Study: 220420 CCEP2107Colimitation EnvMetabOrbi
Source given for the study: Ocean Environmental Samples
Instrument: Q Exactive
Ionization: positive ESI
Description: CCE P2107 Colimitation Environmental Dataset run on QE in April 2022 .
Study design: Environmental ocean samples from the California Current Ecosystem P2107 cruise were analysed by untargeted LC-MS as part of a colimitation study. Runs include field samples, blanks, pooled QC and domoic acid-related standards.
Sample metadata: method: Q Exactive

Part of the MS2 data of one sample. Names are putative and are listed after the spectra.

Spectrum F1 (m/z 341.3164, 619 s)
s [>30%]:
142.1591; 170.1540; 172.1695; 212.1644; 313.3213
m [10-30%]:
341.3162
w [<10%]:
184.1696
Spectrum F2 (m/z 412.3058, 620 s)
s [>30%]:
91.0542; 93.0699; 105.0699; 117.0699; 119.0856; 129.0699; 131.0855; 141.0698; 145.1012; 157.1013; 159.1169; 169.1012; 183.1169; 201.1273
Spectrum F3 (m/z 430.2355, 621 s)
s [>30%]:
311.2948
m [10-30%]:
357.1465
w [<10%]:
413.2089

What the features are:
F1 (341.3164): Likely formula C20H40N2O2 ([M+H]+, ion C20H41N2O2+). Confidence 0.99.
Peak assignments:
- 142.1591 C9H20N+
- 170.1540 C10H20NO+
- 172.1695 C10H22NO+
- 184.1696 C11H22NO+
- 212.1644 C12H22NO2+
- 313.3213 C19H41N2O+ loss of CO
- 341.3162 precursor
F2 (412.3058): The ion is C23H42NO5+. Confidence 0.91.
Peak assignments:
- 91.0542 C7H7+
- 93.0699 C7H9+
- 105.0699 C8H9+
- 117.0699 C9H9+
- 119.0856 C9H11+
- 129.0699 C10H9+
- 131.0855 C10H11+
- 141.0698 C11H9+
- 145.1012 C11H13+
- 157.1013 C12H13+
- 159.1169 C12H15+
- 169.1012 C13H13+
- 183.1169 C14H15+
- 201.1273 C14H17O+
F3 (430.2355): No confident match or formula.
